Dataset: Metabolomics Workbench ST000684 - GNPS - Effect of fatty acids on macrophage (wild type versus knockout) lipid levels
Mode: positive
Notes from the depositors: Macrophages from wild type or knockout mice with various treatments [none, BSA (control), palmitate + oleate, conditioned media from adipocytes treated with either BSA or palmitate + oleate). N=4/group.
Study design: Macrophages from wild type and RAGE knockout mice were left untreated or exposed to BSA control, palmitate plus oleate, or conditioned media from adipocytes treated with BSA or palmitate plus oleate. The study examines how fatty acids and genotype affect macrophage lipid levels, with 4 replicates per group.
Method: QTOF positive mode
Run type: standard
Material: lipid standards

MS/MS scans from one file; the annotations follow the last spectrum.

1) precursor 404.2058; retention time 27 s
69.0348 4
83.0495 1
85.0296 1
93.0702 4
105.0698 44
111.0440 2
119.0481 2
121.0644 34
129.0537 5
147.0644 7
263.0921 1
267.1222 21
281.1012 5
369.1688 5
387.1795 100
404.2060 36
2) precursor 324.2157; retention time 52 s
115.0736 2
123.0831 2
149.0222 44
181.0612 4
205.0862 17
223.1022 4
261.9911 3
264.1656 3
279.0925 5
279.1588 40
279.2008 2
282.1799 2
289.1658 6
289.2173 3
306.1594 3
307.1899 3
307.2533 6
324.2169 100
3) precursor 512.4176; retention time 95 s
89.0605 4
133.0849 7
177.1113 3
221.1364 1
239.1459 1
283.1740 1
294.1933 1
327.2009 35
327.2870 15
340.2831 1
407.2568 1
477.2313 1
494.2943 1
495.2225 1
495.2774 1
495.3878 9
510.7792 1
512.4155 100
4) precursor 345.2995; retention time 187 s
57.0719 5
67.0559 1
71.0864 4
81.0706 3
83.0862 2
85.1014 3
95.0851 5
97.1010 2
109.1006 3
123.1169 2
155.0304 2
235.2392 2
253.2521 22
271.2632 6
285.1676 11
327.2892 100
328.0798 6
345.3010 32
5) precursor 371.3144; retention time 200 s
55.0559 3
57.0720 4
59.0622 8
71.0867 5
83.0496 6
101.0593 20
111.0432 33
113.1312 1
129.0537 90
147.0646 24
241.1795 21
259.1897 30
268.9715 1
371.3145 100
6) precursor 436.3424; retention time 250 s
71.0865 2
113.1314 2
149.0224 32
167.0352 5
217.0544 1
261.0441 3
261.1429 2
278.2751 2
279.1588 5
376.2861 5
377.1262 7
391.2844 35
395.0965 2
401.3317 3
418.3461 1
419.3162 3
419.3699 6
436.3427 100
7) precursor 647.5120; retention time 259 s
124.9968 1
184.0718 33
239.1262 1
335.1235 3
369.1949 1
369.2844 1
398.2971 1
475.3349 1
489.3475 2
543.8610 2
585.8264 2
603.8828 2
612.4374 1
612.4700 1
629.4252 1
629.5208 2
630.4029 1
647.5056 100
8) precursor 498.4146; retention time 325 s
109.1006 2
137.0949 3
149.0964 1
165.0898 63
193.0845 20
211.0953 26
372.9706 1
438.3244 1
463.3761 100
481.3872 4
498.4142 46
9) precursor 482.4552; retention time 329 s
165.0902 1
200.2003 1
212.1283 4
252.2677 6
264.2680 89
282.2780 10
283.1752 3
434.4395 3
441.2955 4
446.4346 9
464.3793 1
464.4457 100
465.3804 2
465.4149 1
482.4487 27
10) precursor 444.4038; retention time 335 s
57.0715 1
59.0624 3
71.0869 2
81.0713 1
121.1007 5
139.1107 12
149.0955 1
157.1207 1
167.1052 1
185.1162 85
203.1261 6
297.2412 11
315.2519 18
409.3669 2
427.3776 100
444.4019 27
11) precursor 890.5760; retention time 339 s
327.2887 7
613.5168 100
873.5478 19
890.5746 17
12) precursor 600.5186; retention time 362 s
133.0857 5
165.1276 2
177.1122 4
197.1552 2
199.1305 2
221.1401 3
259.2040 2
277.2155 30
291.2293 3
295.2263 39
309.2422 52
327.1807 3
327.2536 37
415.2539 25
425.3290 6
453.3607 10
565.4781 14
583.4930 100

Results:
1 (404.2058): C22H30NO6+; most likely C22H26O6 as [M+NH4]+. No structure assigned.
Peak formulas, by exact mass: 404.2060 = C22H30NO6+ precursor | 387.1795 = C22H27O6+ (NH3 lost) | 369.1688 = C22H25O5+ (H2O + NH3 lost) | 281.1012 = C14H17O6+ | 267.1222 = C14H19O5+ | 147.0644 = C6H11O4+ | 129.0537 = C6H9O3+ | 121.0644 = C8H9O+ | 105.0698 = C8H9+ | 93.0702 = C7H9+
Ranked candidates for C22H26O6 [M+NH4]+: 47% Cc1ccc(C2OC3COC(c4ccc(C)cc4)OC3C(C(O)CO)O2)cc1 | 6% Cc1cccc(C2OC3COC(c4cccc(C)c4)OC3C(C(O)CO)O2)c1 | 5% Cc1ccccc1C1OC2COC(c3ccccc3C)OC2C(C(O)CO)O1 | 4% Cc1ccc(C2OCC(C3OC(c4ccc(C)cc4)OC3C(O)CO)O2)cc1 | 38% something else
2 (324.2157): Composition C18H30NO4+; not identified further. Estimated probability 0.91.
Peak formulas, by exact mass: 324.2169 = C18H30NO4+ precursor | 307.1899 = C18H27O4+ (NH3 lost) | 279.1588 = C16H23O4+ (C2H7N lost) | 149.0222 = C8H5O3+
3 (512.4176): C26H58NO8+; most likely C26H54O8 as [M+NH4]+. No structure assigned. Estimated probability 0.95.
Peak formulas, by exact mass: 512.4155 = C26H58NO8+ precursor | 495.3878 = C26H55O8+ (NH3 lost) | 327.2009 = C14H31O8+ | 177.1113 = C8H17O4+ | 133.0849 = C6H13O3+ | 89.0605 = C4H9O2+
Ranked candidates for C26H54O8 [M+NH4]+: 18% Dodecylheptaglycol, CCCCCCCCCCCCOCCOCCOCCOCCOCCOCCOCCO | 7% CCCCCCCCCCC(C)OCCOCCOCCOCCOCCOCCOCCO (in silico) | 6% CCCCCCCC(CCCC)OCCOCCOCCOCCOCCOCCOCCO | 69% something else
4 (345.2995): Composition C20H41O4+; not identified further.
Peak formulas, by exact mass: 345.3010 = C20H41O4+ precursor | 327.2892 = C20H39O3+ (H2O lost) | 271.2632 = C17H35O2+ (C3H6O2 lost) | 253.2521 = C17H33O+ (C3H8O3 lost) | 95.0851 = C7H11+ | 71.0864 = C5H11+
5 (371.3144): Composition C22H43O4+; not identified further.
Peak formulas, by exact mass: 371.3145 = C22H43O4+ precursor | 259.1897 = C14H27O4+ | 241.1795 = C14H25O3+ | 147.0646 = C6H11O4+ | 129.0537 = C6H9O3+ | 111.0432 = C6H7O2+ | 101.0593 = C5H9O2+ | 83.0496 = C5H7O+
6 (436.3424): C26H46NO4+; most likely C26H42O4 as [M+NH4]+. No structure assigned. Likely class: Benzene and substituted derivatives.
Peak formulas, by exact mass: 436.3427 = C26H46NO4+ precursor | 419.3162 = C26H43O4+ (NH3 lost) | 391.2844 = C24H39O4+ (C2H7N lost) | 376.2861 = C23H38NO3+ (C3H8O lost) | 279.1588 = C16H23O4+ | 149.0224 = C8H5O3+ | 113.1314 = C8H17+ | 71.0865 = C5H11+
7 (647.5120): Lipid: SM 30:1;O2 (C35H71N2O6P, [M+H]+).
Peak formulas, by exact mass: 647.5056 = C35H72N2O6P+ precursor | 489.3475 = C25H50N2O5P+
8 (498.4146): Composition C29H56NO5+; not identified further.
Peak formulas, by exact mass: 498.4142 = C29H56NO5+ precursor | 463.3761 = C29H51O4+ (H2O + NH3 lost) | 211.0953 = C11H15O4+ | 193.0845 = C11H13O3+ | 165.0898 = C10H13O2+
9 (482.4552): Fragments are those of a ceramide. Mass fits Cer 18:1;O2/12:0, C30H59NO3, as [M+H]+. Double-bond positions are not determined.
Peak formulas, by exact mass: 464.4457 = C30H58NO2+ (H2O lost) | 446.4346 = C30H56NO+ (2 H2O lost) | 282.2780 = C18H36NO+ | 264.2680 = C18H34N+ | 252.2677 = C17H34N+
10 (444.4038): C26H54NO4+; most likely C26H50O4 as [M+NH4]+. No structure assigned. Likely class: Fatty Acyls.
Peak formulas, by exact mass: 444.4019 = C26H54NO4+ precursor | 427.3776 = C26H51O4+ (NH3 lost) | 315.2519 = C18H35O4+ | 203.1261 = C10H19O4+ | 185.1162 = C10H17O3+ | 139.1107 = C9H15O+ | 121.1007 = C9H13+
Ranked candidates for C26H50O4 [M+NH4]+: 30% Dioctyl sebacate, CCCCCCCCOC(=O)CCCCCCCCC(=O)OCCCCCCCC | 9% bis (2ethylhexyl) sebacate, CCCCC(CC)COC(=O)CCCCCCCCC(=O)OCC(CC)CCCC | 7% bis(6-methylheptyl) decanedioate, CC(C)CCCCCOC(=O)CCCCCCCCC(=O)OCCCCCC(C)C | 54% something else
11 (890.5760): C46H85NO13P+; most likely C46H81O13P as [M+NH4]+. No structure assigned. Estimated probability 0.99.
Peak formulas, by exact mass: 890.5746 = C46H85NO13P+ precursor | 873.5478 = C46H82O13P+ (NH3 lost) | 613.5168 = C40H69O4+ | 327.2887 = C20H39O3+
12 (600.5186): C35H70NO6+; most likely C35H66O6 as [M+NH4]+. No structure assigned. Estimated probability 0.70.
Peak formulas, by exact mass: 583.4930 = C35H67O6+ (NH3 lost) | 565.4781 = C35H65O5+ (H2O + NH3 lost) | 327.2536 = C19H35O4+ | 309.2422 = C19H33O3+ | 295.2263 = C18H31O3+ | 277.2155 = C18H29O2+
